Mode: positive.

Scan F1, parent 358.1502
117.0547 55 C5H9O3+
149.0235 100 C8H5O3+
207.0654 31 C11H11O4+ (C5H13NO4 lost)
323.1122 11 C16H19O7+ (H2O + NH3 lost)
Identity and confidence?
C16H24NO8+; most likely C16H20O8 as [M+NH4]+. No structure assigned. Likely class: Benzene and substituted derivatives. Elutes at 6.4 min.

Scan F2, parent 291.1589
105.0700 16 C8H9+ (C9H14O4 lost)
119.0856 19 C9H11+ (C8H12O4 lost)
131.0856 18
133.1013 18 C10H13+ (C7H10O4 lost)
143.0856 21 C11H11+ (C6H12O4 lost)
145.1013 46
157.1013 30 C12H13+ (C5H10O4 lost)
159.1170 28 C12H15+ (C5H8O4 lost)
171.1168 19 C13H15+ (C4H8O4 lost)
173.0963 29 C12H13O+ (C5H10O3 lost)
175.1118 20 C12H15O+ (C5H8O3 lost)
185.0963 16 C13H13O+ (C4H10O3 lost)
185.1326 35 C14H17+ (C3H6O4 lost)
187.1118 16 C13H15O+ (C4H8O3 lost)
187.1481 15 C14H19+ (C3H4O4 lost)
191.1068 18 C12H15O2+ (C5H8O2 lost)
199.1483 21 C15H19+ (C2H4O4 lost)
213.1275 21 C15H17O+ (C2H6O3 lost)
217.0861 30 C13H13O3+ (C4H10O lost)
227.1432 42 C16H19O+ (CH2O2 + H2O lost)
229.1588 16 C16H21O+ (CH2O3 lost)
231.1021 31 C14H15O3+ (C3H8O lost)
231.1386 25 C15H19O2+ (C2H4O2 lost)
245.1536 36 C16H21O2+ (CH2O2 lost)
249.1122 20 C14H17O4+ (C3H6 lost)
255.1380 34 C17H19O2+ (2 H2O lost)
273.1484 71 C17H21O3+ (H2O lost)
291.1585 100 C17H23O4+ (precursor)
Best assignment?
The ion is C17H23O4+. Elutes at 6.4 min.

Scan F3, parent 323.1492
117.0547 47 C5H9O3+
131.0857 45
143.0857 59 C11H11+ (C6H12O6 lost)
145.1012 49
157.1012 57 C12H13+ (C5H10O6 lost)
171.1169 56 C13H15+ (C4H8O6 lost)
185.1326 51 C14H17+ (C3H6O6 lost)
189.0911 45 C12H13O2+ (C5H10O4 lost)
199.1118 57 C14H15O+ (C3H8O5 lost)
203.1064 43 C13H15O2+ (C4H8O4 lost)
213.1275 100 C15H17O+ (C2H6O5 lost)
217.1224 54 C14H17O2+ (C3H6O4 lost)
227.1075 48 C15H15O2+ (C2H8O4 lost)
227.1431 75 C16H19O+ (CH4O5 lost)
231.0994 48
231.1367 47
241.1225 64 C16H17O2+ (CH6O4 lost)
245.1183 89 C15H17O3+ (C2H6O3 lost)
245.1546 44 C16H21O2+ (CH2O4 lost)
255.1381 49
259.1079 47
259.1344 47
263.0511 46
263.1288 81 C15H19O4+ (C2H4O2 lost)
273.1494 48
305.1391 53 C17H21O5+ (H2O lost)
305.1754 61
323.1494 70 C17H23O6+ (precursor)
Annotation?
The ion is C17H23O6+. Elutes at 6.4 min.

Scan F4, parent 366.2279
95.0856 15 C7H11+
107.0856 4 C8H11+
115.0754 4 C6H11O2+
119.0856 4 C9H11+
133.1012 4 C10H13+
140.0707 5 C7H10NO2+
145.1012 5
159.1170 3 C12H15+
185.1326 4 C14H17+ (C6H15NO5 lost)
187.1482 4 C14H19+ (C6H13NO5 lost)
220.1334 7 C13H18NO2+ (C7H14O3 lost)
222.1488 3 C13H20NO2+ (C7H12O3 lost)
227.1432 5
229.1590 4 C16H21O+ (C4H11NO4 lost)
238.1439 3 C13H20NO3+ (C7H12O2 lost)
245.1535 3 C16H21O2+ (C4H11NO3 lost)
254.1384 5 C13H20NO4+ (C7H12O lost)
274.1436 4
288.1955 5 C18H26NO2+ (C2H6O3 lost)
292.1552 3 C16H22NO4+ (C4H10O lost)
298.1801 5 C19H24NO2+ (CH8O3 lost)
306.2062 3 C18H28NO3+ (C2H4O2 lost)
316.1907 19 C19H26NO3+ (CH6O2 lost)
320.2217 3 C19H30NO3+ (CH2O2 lost)
330.2068 8 C20H28NO3+ (2 H2O lost)
334.2012 30 C19H28NO4+ (CH4O lost)
348.2174 42 C20H30NO4+ (H2O lost)
366.2280 100 C20H32NO5+ (precursor)
What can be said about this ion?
The ion is C20H32NO5+. Elutes at 6.4 min.

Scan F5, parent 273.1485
93.0700 9 C7H9+ (C10H12O3 lost)
105.0700 11 C8H9+ (C9H12O3 lost)
119.0856 11 C9H11+ (C8H10O3 lost)
121.0649 9 C8H9O+ (C9H12O2 lost)
131.0857 12
135.0805 12 C9H11O+ (C8H10O2 lost)
136.0759 35
143.0856 13 C11H11+ (C6H10O3 lost)
145.1013 33
157.1014 18 C12H13+ (C5H8O3 lost)
159.1170 9 C12H15+ (C5H6O3 lost)
163.0756 14 C10H11O2+ (C7H10O lost)
169.1012 11 C13H13+ (C4H8O3 lost)
171.1169 11 C13H15+ (C4H6O3 lost)
173.0962 15 C12H13O+ (C5H8O2 lost)
183.1170 9 C14H15+ (C3H6O3 lost)
185.1326 16 C14H17+ (C3H4O3 lost)
195.1168 9 C15H15+ (C2H6O3 lost)
199.1483 14 C15H19+ (C2H2O3 lost)
209.0961 11 C15H13O+ (C2H8O2 lost)
209.1328 14 C16H17+ (CH2O2 + H2O lost)
213.1279 24 C15H17O+ (C2H4O2 lost)
223.0965 10
227.1433 26 C16H19O+ (CH2O2 lost)
231.1373 9 C15H19O2+ (C2H2O lost)
245.1522 13
255.1379 42 C17H19O2+ (H2O lost)
273.1483 100 C17H21O3+ (precursor)
Identity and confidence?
The ion is C17H21O3+. Elutes at 6.4 min.

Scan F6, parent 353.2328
95.0855 47 C7H11+
105.0699 41 C8H9+
107.0856 54 C8H11+
109.1012 49 C8H13+
119.0856 47 C9H11+
121.1013 35 C9H13+
127.1118 54 C8H15O+
133.1012 56 C10H13+
145.1013 66
157.1012 53 C12H13+ (C8H20O5 lost)
159.1169 57 C12H15+ (C8H18O5 lost)
171.1168 35 C13H15+ (C7H18O5 lost)
173.0962 35 C12H13O+ (C8H20O4 lost)
173.1325 39 C13H17+ (C7H16O5 lost)
185.1326 84 C14H17+ (C6H16O5 lost)
187.1482 42 C14H19+ (C6H14O5 lost)
191.1068 37 C12H15O2+ (C8H18O3 lost)
199.1483 39
203.1433 35 C14H19O+ (C6H14O4 lost)
213.1276 36
231.1382 35
243.1380 45
247.1696 35 C16H23O2+ (C4H10O3 lost)
257.1538 40 C17H21O2+ (C3H12O3 lost)
271.2056 48 C19H27O+ (CH6O4 lost)
289.2154 34
299.2003 100 C20H27O2+ (3 H2O lost)
317.2108 74 C20H29O3+ (2 H2O lost)
Identity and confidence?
C20H33O5+; most likely C20H32O5 as [M+H]+. No structure assigned. Elutes at 6.5 min.

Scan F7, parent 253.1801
81.0701 6 C6H9+ (C9H16O3 lost)
93.0699 5 C7H9+ (C8H16O3 lost)
95.0492 7 C6H7O+ (C9H18O2 lost)
97.0649 7 C6H9O+ (C9H16O2 lost)
101.0598 6 C5H9O2+ (C10H16O lost)
107.0856 8 C8H11+ (C7H14O3 lost)
109.1013 5 C8H13+ (C7H12O3 lost)
119.0856 9 C9H11+ (C6H14O3 lost)
123.0805 5 C8H11O+ (C7H14O2 lost)
125.0962 7 C8H13O+ (C7H12O2 lost)
133.1012 7 C10H13+ (C5H12O3 lost)
135.0805 6 C9H11O+ (C6H14O2 lost)
137.0961 5 C9H13O+ (C6H12O2 lost)
151.0755 17 C9H11O2+ (C6H14O lost)
151.1118 6 C10H15O+ (C5H10O2 lost)
153.0911 17 C9H13O2+ (C6H12O lost)
161.0962 5
167.1068 5 C10H15O2+ (C5H10O lost)
173.1326 5 C13H17+ (C2H8O3 lost)
175.1119 7 C12H15O+ (C3H10O2 lost)
179.1068 35 C11H15O2+ (C4H10O lost)
189.1275 5 C13H17O+ (C2H8O2 lost)
191.1431 9 C13H19O+ (C2H6O2 lost)
193.1224 9 C12H17O2+ (C3H8O lost)
197.1172 19 C11H17O3+ (C4H8 lost)
217.1589 8 C15H21O+ (2 H2O lost)
235.1694 40 C15H23O2+ (H2O lost)
253.1797 100 C15H25O3+ (precursor)
Best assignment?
C15H25O3+; most likely C15H24O3 as [M+H]+. No structure assigned. Elutes at 6.5 min.

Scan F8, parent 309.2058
81.0700 89 C6H9+
93.0699 22 C7H9+
95.0855 26 C7H11+
99.0804 35 C6H11O+
105.0699 35 C8H9+
107.0855 30 C8H11+
109.0648 54 C7H9O+
115.0753 29 C6H11O2+ (C12H18O2 lost)
119.0855 30 C9H11+ (C9H18O4 lost)
121.1011 20 C9H13+ (C9H16O4 lost)
131.0855 25
133.1011 33 C10H13+ (C8H16O4 lost)
135.1167 16 C10H15+ (C8H14O4 lost)
141.0909 100 C8H13O2+ (C10H16O2 lost)
143.0855 20 C11H11+ (C7H18O4 lost)
145.1012 49
151.0754 42 C9H11O2+ (C9H18O2 lost)
151.1116 21 C10H15O+ (C8H14O3 lost)
157.1012 37 C12H13+ (C6H16O4 lost)
159.1168 22 C12H15+ (C6H14O4 lost)
163.1117 20 C11H15O+ (C7H14O3 lost)
171.1168 25
199.1480 32 C15H19+ (C3H10O4 lost)
213.1637 29 C16H21+ (C2H8O4 lost)
229.1587 17 C16H21O+ (C2H8O3 lost)
231.1743 17 C16H23O+ (C2H6O3 lost)
241.1586 23 C17H21O+ (CH8O3 lost)
259.1690 22 C17H23O2+ (CH6O2 lost)
What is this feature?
Ion formula probably C18H29O4+. Elutes at 6.5 min.

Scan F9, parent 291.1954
81.0700 34 C6H9+
93.0699 28 C7H9+ (C11H18O3 lost)
95.0855 36 C7H11+ (C11H16O3 lost)
105.0699 35 C8H9+ (C10H18O3 lost)
107.0855 32 C8H11+ (C10H16O3 lost)
115.0754 47 C6H11O2+ (C12H16O lost)
119.0855 35 C9H11+ (C9H16O3 lost)
121.1012 21 C9H13+ (C9H14O3 lost)
131.0855 30
133.1012 33 C10H13+ (C8H14O3 lost)
135.0804 22 C9H11O+ (C9H16O2 lost)
143.0856 27 C11H11+ (C7H16O3 lost)
145.1012 56
149.0962 21 C10H13O+ (C8H14O2 lost)
157.1012 49 C12H13+ (C6H14O3 lost)
159.1169 30 C12H15+ (C6H12O3 lost)
171.1168 34 C13H15+ (C5H12O3 lost)
187.1481 23 C14H19+ (C4H8O3 lost)
199.1481 65 C15H19+ (C3H8O3 lost)
213.1638 60 C16H21+ (C2H6O3 lost)
223.1492 24 C17H19+ (CH8O3 lost)
229.1588 24 C16H21O+ (C2H6O2 lost)
231.1744 37 C16H23O+ (C2H4O2 lost)
241.1587 65 C17H21O+ (CH6O2 lost)
259.1691 62 C17H23O2+ (CH4O lost)
261.1848 23 C17H25O2+ (CH2O lost)
273.1844 44 C18H25O2+ (H2O lost)
291.1949 100 C18H27O3+ (precursor)
Annotation?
The ion is C18H27O3+. Elutes at 6.5 min.

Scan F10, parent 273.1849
81.0701 12 C6H9+ (C12H16O2 lost)
93.0699 12 C7H9+ (C11H16O2 lost)
95.0856 11 C7H11+ (C11H14O2 lost)
105.0699 13 C8H9+ (C10H16O2 lost)
107.0856 15 C8H11+ (C10H14O2 lost)
115.0754 42 C6H11O2+ (C12H14 lost)
119.0856 14 C9H11+ (C9H14O2 lost)
131.0856 63
135.0804 16 C9H11O+ (C9H14O lost)
143.0856 24 C11H11+ (C7H14O2 lost)
145.1012 65
157.1013 58 C12H13+ (C6H12O2 lost)
159.1169 30 C12H15+ (C6H10O2 lost)
163.0755 22 C10H11O2+ (C8H14 lost)
171.1169 41 C13H15+ (C5H10O2 lost)
181.1014 13
185.0963 10 C13H13O+ (C5H12O lost)
185.1325 11 C14H17+ (C4H8O2 lost)
197.1326 26 C15H17+ (C3H8O2 lost)
199.1118 32 C14H15O+ (C4H10O lost)
199.1482 92 C15H19+ (C3H6O2 lost)
213.1288 14
213.1638 36 C16H21+ (C2H4O2 lost)
223.0968 19
223.1484 35 C17H19+ (CH6O2 lost)
241.1063 12
241.1588 57 C17H21O+ (CH4O lost)
273.1852 100 C18H25O2+ (precursor)
Best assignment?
The ion is C18H25O2+. Elutes at 6.6 min.

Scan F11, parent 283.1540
107.0856 47 C8H11+ (C7H12O5 lost)
111.0441 17 C6H7O2+ (C9H16O3 lost)
111.0805 28 C7H11O+ (C8H12O4 lost)
113.0598 48 C6H9O2+ (C9H14O3 lost)
119.0856 19 C9H11+ (C6H12O5 lost)
121.1012 15 C9H13+ (C6H10O5 lost)
123.0805 26 C8H11O+ (C7H12O4 lost)
125.0962 60 C8H13O+ (C7H10O4 lost)
129.0547 22 C6H9O3+ (C9H14O2 lost)
139.0390 16 C7H7O3+ (C8H16O2 lost)
145.1012 20
153.0911 17 C9H13O2+ (C6H10O3 lost)
159.1169 16 C12H15+ (C3H8O5 lost)
163.1119 27 C11H15O+ (C4H8O4 lost)
165.0912 18 C10H13O2+ (C5H10O3 lost)
177.1275 15 C12H17O+ (C3H6O4 lost)
181.0861 100 C10H13O3+ (C5H10O2 lost)
181.1220 37 C11H17O2+ (C4H6O3 lost)
187.1119 15 C13H15O+ (C2H8O4 lost)
191.1064 19 C12H15O2+ (C3H8O3 lost)
205.1225 36 C13H17O2+ (C2H6O3 lost)
207.1018 29 C12H15O3+ (C3H8O2 lost)
223.1329 91 C13H19O3+ (C2H4O2 lost)
225.1123 51 C12H17O4+ (C3H6O lost)
233.1173 15 C14H17O3+ (CH6O2 lost)
247.1329 22 C15H19O3+ (2 H2O lost)
265.1433 65 C15H21O4+ (H2O lost)
283.1525 41 C15H23O5+ (precursor)
Which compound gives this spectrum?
The ion is C15H23O5+. Elutes at 6.6 min.

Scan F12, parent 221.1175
83.0493 13 C5H7O+ (C8H10O2 lost)
85.0285 36 C4H5O2+ (C9H12O lost)
133.1012 4
137.0599 3
137.0962 26 C9H13O+ (C4H4O2 lost)
146.0726 3
161.0962 100 C11H13O+ (C2H4O2 lost)
163.0754 15 C10H11O2+ (C3H6O lost)
165.0547 57 C9H9O3+ (C4H8 lost)
203.1067 49 C13H15O2+ (H2O lost)
221.1174 17 C13H17O3+ (precursor)
What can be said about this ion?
The ion is C13H17O3+. Elutes at 6.6 min.

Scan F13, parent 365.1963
81.0701 41 C6H9+
93.0700 75 C7H9+
95.0856 100 C7H11+
105.0699 51 C8H9+
107.0855 51 C8H11+
109.1013 52 C8H13+
111.0806 59 C7H11O+
119.0857 48 C9H11+
121.0649 49 C8H9O+
123.0805 41 C8H11O+
131.0856 47
133.1012 41 C10H13+
143.0858 43 C11H11+
145.1013 52
157.1014 60 C12H13+
159.1170 46 C12H15+
171.1170 48 C13H15+ (C7H14O6 lost)
173.0965 44 C12H13O+ (C8H16O5 lost)
185.0964 44 C13H13O+ (C7H16O5 lost)
199.1118 42 C14H15O+ (C6H14O5 lost)
217.1221 44 C14H17O2+ (C6H12O4 lost)
227.1071 45
283.1689 56 C19H23O2+ (CH6O4 lost)
301.1808 54 C19H25O3+ (CH2O2 + H2O lost)
311.1637 55 C20H23O3+ (3 H2O lost)
329.1746 66 C20H25O4+ (2 H2O lost)
347.1877 46
365.1974 72 C20H29O6+ (precursor)
What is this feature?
C20H29O6+; most likely C20H28O6 as [M+H]+. No structure assigned. Elutes at 6.6 min.

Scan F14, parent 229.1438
81.0701 7 C6H9+ (C6H12O4 lost)
83.0857 4 C6H11+ (C6H10O4 lost)
91.0543 5 C7H7+ (C5H14O4 lost)
93.0700 8 C7H9+ (C5H12O4 lost)
95.0856 7 C7H11+ (C5H10O4 lost)
99.0441 5 C5H7O2+ (C7H14O2 lost)
103.0391 4 C4H7O3+ (C8H14O lost)
109.1013 100 C8H13+ (C4H8O4 lost)
111.0805 5 C7H11O+ (C5H10O3 lost)
119.0857 16 C9H11+ (C3H10O4 lost)
127.1119 6 C8H15O+ (C4H6O3 lost)
129.0910 4 C7H13O2+ (C5H8O2 lost)
133.1013 6 C10H13+ (C2H8O4 lost)
137.0962 13 C9H13O+ (C3H8O3 lost)
151.1120 6 C10H15O+ (C2H6O3 lost)
155.1068 15 C9H15O2+ (C3H6O2 lost)
161.0962 3
165.0913 5 C10H13O2+ (C2H8O2 lost)
169.0857 3
169.1225 7 C10H17O2+ (C2H4O2 lost)
173.1175 27 C9H17O3+ (C3H4O lost)
179.1069 9 C11H15O2+ (CH6O2 lost)
197.1174 9 C11H17O3+ (CH4O lost)
201.1275 3
229.1420 42 C12H21O4+ (precursor)
Annotation?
C12H21O4+; most likely C12H20O4 as [M+H]+. No structure assigned. Elutes at 6.6 min.

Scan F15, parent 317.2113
81.0701 8 C6H9+
91.0543 17 C7H7+
93.0700 10 C7H9+
95.0856 14 C7H11+
105.0699 38 C8H9+
107.0856 10 C8H11+
109.1013 10 C8H13+
119.0856 24 C9H11+ (C11H18O3 lost)
121.1012 9 C9H13+ (C11H16O3 lost)
127.1118 8 C8H15O+ (C12H14O2 lost)
131.0856 16
133.1012 19 C10H13+ (C10H16O3 lost)
143.0856 8 C11H11+ (C9H18O3 lost)
145.1013 34
147.1170 14 C11H15+ (C9H14O3 lost)
149.0962 9 C10H13O+ (C10H16O2 lost)
173.0962 11 C12H13O+ (C8H16O2 lost)
177.0911 25 C11H13O2+ (C9H16O lost)
185.1326 9 C14H17+ (C6H12O3 lost)
191.1068 17 C12H15O2+ (C8H14O lost)
219.1382 20 C14H19O2+ (C6H10O lost)
227.1432 9 C16H19O+ (C4H10O2 lost)
229.1588 47 C16H21O+ (C4H8O2 lost)
231.1383 12 C15H19O2+ (C5H10O lost)
243.1381 9 C16H19O2+ (C4H10O lost)
247.1694 83 C16H23O2+ (C4H6O lost)
299.2001 58 C20H27O2+ (H2O lost)
317.2107 100 C20H29O3+ (precursor)
Identity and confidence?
The ion is C20H29O3+. Elutes at 6.6 min.

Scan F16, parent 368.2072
131.0858 32
143.0857 52 C11H11+
145.1013 43
157.1014 55 C12H13+
169.1014 30 C13H13+ (C6H17NO6 lost)
171.1166 26 C13H15+ (C6H15NO6 lost)
183.1171 36 C14H15+ (C5H15NO6 lost)
185.0964 34 C13H13O+ (C6H17NO5 lost)
185.1327 49 C14H17+ (C5H13NO6 lost)
195.1170 30 C15H15+ (C4H15NO6 lost)
199.1122 39 C14H15O+ (C5H15NO5 lost)
199.1483 83 C15H19+ (C4H11NO6 lost)
209.1326 48 C16H17+ (C3H13NO6 lost)
213.0920 34
213.1274 53
217.1590 27 C15H21O+ (C4H9NO5 lost)
227.1433 100 C16H19O+ (C3H11NO5 lost)
237.1279 26 C17H17O+ (C2H13NO5 lost)
245.1537 54 C16H21O2+ (C3H9NO4 lost)
255.1021 31 C16H15O3+ (C3H15NO3 lost)
255.1382 69 C17H19O2+ (C2H11NO4 lost)
273.1485 92 C17H21O3+ (C2H9NO3 lost)
301.1433 27 C18H21O4+ (CH9NO2 lost)
315.1587 26 C19H23O4+ (2 H2O + NH3 lost)
315.1958 36
333.1324 29
333.1697 58 C19H25O5+ (H2O + NH3 lost)
351.1812 30 C19H27O6+ (NH3 lost)
Identity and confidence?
C19H30NO6+; most likely C19H26O6 as [M+NH4]+. No structure assigned. Elutes at 6.6 min.

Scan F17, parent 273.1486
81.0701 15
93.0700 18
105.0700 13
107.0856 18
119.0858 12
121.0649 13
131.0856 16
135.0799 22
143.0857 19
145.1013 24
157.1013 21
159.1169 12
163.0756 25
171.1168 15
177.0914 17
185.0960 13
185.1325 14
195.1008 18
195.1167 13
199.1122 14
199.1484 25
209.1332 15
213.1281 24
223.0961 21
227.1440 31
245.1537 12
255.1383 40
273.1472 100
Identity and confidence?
No annotation. Elutes at 6.6 min.

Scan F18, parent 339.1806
105.0700 23 C8H9+
119.0856 22 C9H11+
143.0856 25 C11H11+ (C7H16O6 lost)
145.1012 22
151.0755 21 C9H11O2+ (C9H16O4 lost)
157.1012 29 C12H13+ (C6H14O6 lost)
171.1169 19 C13H15+ (C5H12O6 lost)
181.1010 26 C14H13+ (C4H14O6 lost)
183.1169 28 C14H15+ (C4H12O6 lost)
195.1170 42 C15H15+ (C3H12O6 lost)
197.1327 41 C15H17+ (C3H10O6 lost)
199.1483 19 C15H19+ (C3H8O6 lost)
201.0910 53
215.1073 23
215.1432 32 C15H19O+ (C3H8O5 lost)
217.1225 30 C14H17O2+ (C4H10O4 lost)
225.1277 42 C16H17O+ (C2H10O5 lost)
229.1226 19 C15H17O2+ (C3H10O4 lost)
243.1380 93 C16H19O2+ (C2H8O4 lost)
245.1172 22 C15H17O3+ (C3H10O3 lost)
253.1225 27 C17H17O2+ (CH10O4 lost)
261.1484 78 C16H21O3+ (C2H6O3 lost)
271.1329 100 C17H19O3+ (CH8O3 lost)
275.1627 19
289.1432 37 C17H21O4+ (CH6O2 lost)
303.1588 27 C18H23O4+ (2 H2O lost)
321.1691 35 C18H25O5+ (H2O lost)
339.1793 21 C18H27O6+ (precursor)
What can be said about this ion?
C18H27O6+; most likely C18H26O6 as [M+H]+. No structure assigned. Elutes at 6.7 min.

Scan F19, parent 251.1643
93.0699 6 C7H9+ (C8H14O3 lost)
95.0855 5 C7H11+ (C8H12O3 lost)
107.0855 17 C8H11+ (C7H12O3 lost)
109.1012 9 C8H13+ (C7H10O3 lost)
111.0441 6 C6H7O2+ (C9H16O lost)
119.0856 5 C9H11+ (C6H12O3 lost)
121.1012 8 C9H13+ (C6H10O3 lost)
131.0855 13
133.1012 6 C10H13+ (C5H10O3 lost)
135.0804 36 C9H11O+ (C6H12O2 lost)
135.1167 9 C10H15+ (C5H8O3 lost)
137.0961 6 C9H13O+ (C6H10O2 lost)
145.1012 10
147.1169 5 C11H15+ (C4H8O3 lost)
149.0962 11 C10H13O+ (C5H10O2 lost)
149.1326 10 C11H17+ (C4H6O3 lost)
159.1169 28 C12H15+ (C3H8O3 lost)
163.1118 15 C11H15O+ (C4H8O2 lost)
163.1481 11 C12H19+ (C3H4O3 lost)
173.1326 30 C13H17+ (C2H6O3 lost)
175.1118 19 C12H15O+ (C3H8O2 lost)
177.1274 40 C12H17O+ (C3H6O2 lost)
191.1070 7 C12H15O2+ (C3H8O lost)
191.1430 53 C13H19O+ (C2H4O2 lost)
201.1274 15 C14H17O+ (CH6O2 lost)
219.1382 68 C14H19O2+ (CH4O lost)
233.1537 12 C15H21O2+ (H2O lost)
251.1641 100 C15H23O3+ (precursor)
Which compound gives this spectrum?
The ion is C15H23O3+. Elutes at 6.7 min.

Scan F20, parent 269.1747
93.0699 10 C7H9+ (C8H16O4 lost)
97.0285 6 C5H5O2+ (C10H20O2 lost)
107.0855 8 C8H11+ (C7H14O4 lost)
109.0649 7 C7H9O+ (C8H16O3 lost)
111.0441 13 C6H7O2+ (C9H18O2 lost)
121.0648 12 C8H9O+ (C7H16O3 lost)
131.0856 9
133.1012 7 C10H13+ (C5H12O4 lost)
135.0804 17 C9H11O+ (C6H14O3 lost)
145.1012 10
149.0962 7 C10H13O+ (C5H12O3 lost)
159.0806 8
159.1169 14 C12H15+ (C3H10O4 lost)
163.1118 8 C11H15O+ (C4H10O3 lost)
173.0963 14 C12H13O+ (C3H12O3 lost)
173.1326 27 C13H17+ (C2H8O4 lost)
175.1118 13 C12H15O+ (C3H10O3 lost)
177.0917 8
177.1274 42 C12H17O+ (C3H8O3 lost)
191.1069 12 C12H15O2+ (C3H10O2 lost)
191.1431 27 C13H19O+ (C2H6O3 lost)
201.0910 10
201.1274 7 C14H17O+ (CH8O3 lost)
219.1034 14
219.1381 44 C14H19O2+ (CH6O2 lost)
233.1537 11 C15H21O2+ (2 H2O lost)
237.1121 16
251.1642 100 C15H23O3+ (H2O lost)
Best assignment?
C15H25O4+; most likely C15H24O4 as [M+H]+. No structure assigned. Elutes at 6.7 min.

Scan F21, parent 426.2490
81.0701 13 C6H9+
97.0649 14 C6H9O+
107.0492 11 C7H7O+
109.0649 29 C7H9O+
110.0602 12 C6H8NO+
133.1013 14 C10H13+
135.0441 12 C8H7O2+
139.0754 33 C8H11O2+
147.1170 14 C11H15+
156.1022 11 C8H14NO2+
164.1437 10 C11H18N+
165.1276 29 C11H17O+
175.1119 79 C12H15O+
181.1224 10 C11H17O2+
192.1384 100 C12H18NO+
193.1225 70 C12H17O2+
210.1491 44 C12H20NO2+
211.1333 10 C12H19O3+
216.1237 11 C10H18NO4+
228.1237 10 C11H18NO4+ (C11H18O3 lost)
228.1594 11 C12H22NO3+ (C10H14O4 lost)
295.1685 9
313.1803 10 C20H25O3+ (C2H11NO4 lost)
390.2286 11 C22H32NO5+ (2 H2O lost)
391.1749 9
394.2234 32 C21H32NO6+ (CH4O lost)
408.2387 41 C22H34NO6+ (H2O lost)
426.2509 79 C22H36NO7+ (precursor)
Identity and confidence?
The ion is C22H36NO7+. Elutes at 6.7 min.

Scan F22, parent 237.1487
105.0699 7 C8H9+ (C6H12O3 lost)
107.0856 7 C8H11+ (C6H10O3 lost)
117.0699 15 C9H9+ (C5H12O3 lost)
119.0856 10 C9H11+ (C5H10O3 lost)
121.0649 9 C8H9O+ (C6H12O2 lost)
121.1012 7 C9H13+ (C5H8O3 lost)
131.0856 22
133.1013 10 C10H13+ (C4H8O3 lost)
135.0805 11 C9H11O+ (C5H10O2 lost)
145.1013 9
149.0962 15 C10H13O+ (C4H8O2 lost)
153.0547 14 C8H9O3+ (C6H12 lost)
159.0807 19 C11H11O+ (C3H10O2 lost)
159.1169 18 C12H15+ (C2H6O3 lost)
161.0963 9 C11H13O+ (C3H8O2 lost)
163.0755 18 C10H11O2+ (C4H10O lost)
163.1120 8 C11H15O+ (C3H6O2 lost)
175.1119 19 C12H15O+ (C2H6O2 lost)
177.0549 22
177.0911 33 C11H13O2+ (C3H8O lost)
177.1271 14 C12H17O+ (C2H4O2 lost)
181.0861 10 C10H13O3+ (C4H8 lost)
191.1067 17 C12H15O2+ (C2H6O lost)
191.1433 7 C13H19O+ (CH2O2 lost)
205.0858 13
219.1024 9
219.1381 21 C14H19O2+ (H2O lost)
237.1484 100 C14H21O3+ (precursor)
Best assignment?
The ion is C14H21O3+. Elutes at 6.7 min.

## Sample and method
Source given for the study: environmental samples
Acquired on: Q Exactive
Extract: solid-phase extraction (PPL)
Material: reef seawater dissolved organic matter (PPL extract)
Setting: coral reef, Moorea
Project: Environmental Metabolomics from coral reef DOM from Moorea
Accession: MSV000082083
